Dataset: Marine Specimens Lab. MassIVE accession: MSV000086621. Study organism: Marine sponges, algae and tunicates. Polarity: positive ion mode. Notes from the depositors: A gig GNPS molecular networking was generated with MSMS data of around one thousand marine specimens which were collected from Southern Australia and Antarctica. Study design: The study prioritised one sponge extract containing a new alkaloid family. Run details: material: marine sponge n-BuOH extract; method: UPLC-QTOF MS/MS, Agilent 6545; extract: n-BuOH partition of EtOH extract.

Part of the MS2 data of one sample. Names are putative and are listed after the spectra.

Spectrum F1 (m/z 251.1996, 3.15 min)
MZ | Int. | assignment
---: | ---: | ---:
53.037 | 2 | 
55.017 | 100 | C3H3O+ (C13H24O lost)
55.054 | 84 | C4H7+ (C12H20O2 lost)
56.021 | 5 | 
57.031 | 4 | 
57.067 | 7 | 
58.061 | 7 | 
67.054 | 17 | C5H7+ (C11H20O2 lost)
69.067 | 9 | 
77.038 | 7 | C6H5+ (C10H22O2 lost)
79.051 | 14 | 
80.055 | 6 | 
81.068 | 6 | 
83.051 | 8 | 
83.085 | 10 | C6H11+ (C10H16O2 lost)
85.062 | 6 | 
91.054 | 16 | C7H7+ (C9H20O2 lost)
93.069 | 7 | C7H9+ (C9H18O2 lost)
95.083 | 12 | 
97.061 | 8 | 
106.071 | 6 | 
108.084 | 4 | 
109.100 | 3 | 
115.051 | 4 | 
121.101 | 4 | 
128.057 | 3 | 
Spectrum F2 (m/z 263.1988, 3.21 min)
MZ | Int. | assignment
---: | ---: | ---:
53.040 | 11 | C4H5+
55.017 | 67 | C3H3O+
55.054 | 62 | C4H7+
56.052 | 11 | 
57.033 | 16 | C3H5O+
57.070 | 35 | C4H9+
67.054 | 100 | C5H7+ (C12H20O2 lost)
69.071 | 33 | C5H9+ (C12H18O2 lost)
70.071 | 10 | 
77.041 | 12 | 
79.054 | 51 | C6H7+ (C11H20O2 lost)
81.070 | 49 | C6H9+ (C11H18O2 lost)
82.074 | 27 | 
83.051 | 19 | 
91.051 | 54 | 
93.069 | 34 | C7H9+ (C10H18O2 lost)
95.054 | 8 | 
95.085 | 63 | C7H11+ (C10H16O2 lost)
97.062 | 18 | 
105.069 | 20 | C8H9+ (C9H18O2 lost)
123.079 | 23 | 
129.066 | 9 | 
138.980 | 8 | 
159.074 | 9 | 
178.074 | 17 | 
181.072 | 16 | 
208.106 | 18 | 
219.088 | 8 | 
Spectrum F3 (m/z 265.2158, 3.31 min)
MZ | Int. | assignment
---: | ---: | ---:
53.036 | 5 | 
55.018 | 33 | C3H3O+
55.055 | 100 | C4H7+
56.056 | 10 | 
57.033 | 7 | C3H5O+
57.070 | 19 | C4H9+
58.073 | 4 | 
67.054 | 75 | C5H7+ (C12H22O2 lost)
68.058 | 7 | 
69.071 | 63 | C5H9+ (C12H20O2 lost)
70.074 | 9 | 
77.037 | 5 | C6H5+ (C11H24O2 lost)
78.044 | 8 | 
79.054 | 26 | C6H7+ (C11H22O2 lost)
80.060 | 4 | 
81.070 | 67 | C6H9+ (C11H20O2 lost)
82.073 | 8 | 
83.051 | 13 | 
91.054 | 11 | C7H7+ (C10H22O2 lost)
92.057 | 12 | 
93.074 | 9 | 
94.075 | 6 | 
95.087 | 47 | C7H11+ (C10H18O2 lost)
105.068 | 22 | C8H9+ (C9H20O2 lost)
108.087 | 4 | 
121.103 | 5 | 
123.120 | 4 | 
145.101 | 8 | C11H13+ (C6H16O2 lost)
Spectrum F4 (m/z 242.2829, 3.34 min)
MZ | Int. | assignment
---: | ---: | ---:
55.056 | 6 | 
57.070 | 100 | C4H9+ (C12H27N lost)
58.071 | 12 | 
67.054 | 8 | 
70.997 | 6 | 
71.088 | 5 | 
79.049 | 2 | 
82.012 | 7 | 
91.053 | 7 | 
104.061 | 4 | 
104.107 | 11 | 
106.071 | 7 | 
115.056 | 15 | 
116.058 | 6 | 
117.072 | 3 | 
127.056 | 7 | 
142.075 | 15 | 
146.059 | 10 | 
156.059 | 5 | 
199.151 | 3 | 
Spectrum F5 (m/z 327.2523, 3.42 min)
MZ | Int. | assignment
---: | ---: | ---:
55.017 | 100 | C3H3O+
55.054 | 98 | C4H7+
57.033 | 11 | C3H5O+
57.068 | 76 | 
67.053 | 59 | C5H7+
69.035 | 13 | 
69.068 | 97 | C5H9+
71.048 | 56 | C4H7O+
71.084 | 51 | 
77.038 | 23 | C6H5+
79.053 | 61 | C6H7+
81.068 | 97 | 
82.072 | 16 | 
83.085 | 12 | C6H11+
87.043 | 19 | C4H7O2+
91.052 | 56 | 
92.054 | 18 | 
93.069 | 52 | C7H9+
95.084 | 37 | 
96.048 | 8 | 
97.066 | 9 | 
105.065 | 18 | 
109.065 | 8 | C7H9O+
109.098 | 34 | 
119.082 | 11 | 
121.099 | 8 | 
131.081 | 9 | 
133.101 | 11 | C10H13+ (C9H22O4 lost)
Spectrum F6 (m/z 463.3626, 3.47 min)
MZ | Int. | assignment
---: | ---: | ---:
55.054 | 4 | 
57.034 | 65 | C3H5O+
57.070 | 100 | C4H9+
58.072 | 10 | 
59.047 | 13 | 
60.052 | 3 | 
61.027 | 7 | C2H5O2+
69.033 | 45 | C4H5O+
69.069 | 8 | C5H9+
71.012 | 4 | C3H3O2+
71.046 | 4 | 
71.086 | 63 | C5H11+
73.028 | 19 | C3H5O2+
75.046 | 25 | 
83.048 | 4 | 
83.085 | 5 | C6H11+
85.100 | 32 | C6H13+
86.104 | 4 | 
87.043 | 15 | C4H7O2+
89.025 | 3 | 
97.028 | 78 | C5H5O2+
98.031 | 10 | 
99.038 | 3 | 
101.056 | 4 | 
115.038 | 9 | C5H7O3+
121.064 | 5 | C8H9O+
153.061 | 5 | 
163.882 | 3 | 
Spectrum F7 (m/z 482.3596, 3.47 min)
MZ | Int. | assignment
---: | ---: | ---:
55.054 | 3 | 
56.048 | 2 | 
57.033 | 3 | 
57.069 | 23 | C4H9+
58.064 | 14 | 
60.080 | 15 | C3H10N+
71.071 | 11 | 
71.085 | 10 | C5H11+
75.044 | 9 | C3H7O2+
85.101 | 3 | C6H13+
86.096 | 99 | C5H12N+
87.099 | 5 | 
100.111 | 7 | 
104.107 | 80 | C5H14NO+
105.111 | 3 | 
125.000 | 37 | C2H6O4P+
126.000 | 3 | 
139.013 | 3 | 
166.062 | 12 | 
184.073 | 100 | C5H15NO4P+
185.075 | 7 | 
263.039 | 3 | 
391.269 | 2 | 
403.185 | 2 | 
Spectrum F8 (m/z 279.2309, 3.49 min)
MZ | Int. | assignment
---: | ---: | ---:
53.037 | 5 | C4H5+
55.018 | 96 | C3H3O+
55.053 | 44 | C4H7+
57.032 | 26 | C3H5O+
57.068 | 5 | 
58.072 | 12 | 
60.083 | 5 | 
67.054 | 100 | C5H7+
68.058 | 13 | 
69.068 | 33 | C5H9+
71.050 | 5 | C4H7O+
77.040 | 9 | 
79.054 | 33 | C6H7+
81.069 | 48 | C6H9+ (C12H22O2 lost)
82.074 | 22 | 
83.048 | 15 | C5H7O+ (C13H24O lost)
84.110 | 8 | 
91.054 | 16 | C7H7+ (C11H24O2 lost)
93.069 | 23 | C7H9+ (C11H22O2 lost)
94.070 | 5 | 
95.084 | 18 | C7H11+ (C11H20O2 lost)
97.074 | 5 | 
105.068 | 5 | 
107.086 | 6 | C8H11+ (C10H20O2 lost)
109.099 | 9 | 
113.099 | 7 | 
127.108 | 6 | 
136.089 | 5 | 
Spectrum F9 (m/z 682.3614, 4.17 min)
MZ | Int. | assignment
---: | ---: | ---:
57.070 | 50 | C4H9+
81.032 | 7 | 
83.049 | 9 | C5H7O+
89.062 | 10 | 
95.083 | 6 | 
111.083 | 7 | 
131.112 | 12 | 
233.187 | 7 | 
281.160 | 9 | C13H21N4O3+
311.259 | 7 | 
329.181 | 18 | C15H21N8O+
337.022 | 16 | 
375.115 | 7 | 
381.192 | 11 | 
393.086 | 33 | 
399.261 | 10 | 
413.037 | 13 | 
428.314 | 7 | 
469.127 | 9 | 
511.049 | 15 | 
525.182 | 30 | C27H22FN8O3+ (C10H23N lost)
526.172 | 30 | C26H21FN9O3+ (C11H24 lost)
527.190 | 6 | C27H24FN8O3+ (C10H21N lost)
581.237 | 100 | C31H30FN8O3+ (C6H15N lost)
582.239 | 69 | C30H29FN9O3+ (C7H16 lost)
584.254 | 7 | C30H31FN9O3+ (C7H14 lost)
637.307 | 14 | C35H38FN8O3+ (C2H7N lost)
638.307 | 10 | 
Spectrum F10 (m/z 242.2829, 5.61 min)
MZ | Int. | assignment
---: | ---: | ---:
57.071 | 100 | C4H9+ (C12H27N lost)
58.075 | 9 | 
71.085 | 16 | C5H11+ (C11H25N lost)
85.100 | 16 | C6H13+ (C10H23N lost)
100.114 | 5 | 
108.076 | 21 | 
123.089 | 10 | 
125.112 | 11 | 
130.064 | 14 | 
135.088 | 11 | 
146.085 | 12 | 
147.068 | 8 | 
174.106 | 21 | 
186.107 | 2 | 
189.136 | 7 | 

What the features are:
F1 (251.1996): Composition C16H27O2+; not identified further.
F2 (263.1988): Composition C17H27O2+; not identified further.
F3 (265.2158): Composition C17H29O2+; not identified further.
F4 (242.2829): Composition C16H36N+; not identified further. Likely class: Organonitrogen compounds.
F5 (327.2523): Composition C19H35O4+; not identified further.
F6 (463.3626): Composition C25H51O7+; not identified further.
F7 (482.3596): C24H52NO6P, [M+H]+: LPC O-16:0 or an isomer (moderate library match). The spectrum gives chain length, not branching or attachment site. (ether lysophosphatidylcholine)
F8 (279.2309): Composition C18H31O2+; not identified further.
F9 (682.3614): Ion C37H45FN9O3+; neutral C37H44FN9O3, RDBE 20; structure open.
F10 (242.2829): Composition C16H36N+; not identified further. Likely class: Organonitrogen compounds.
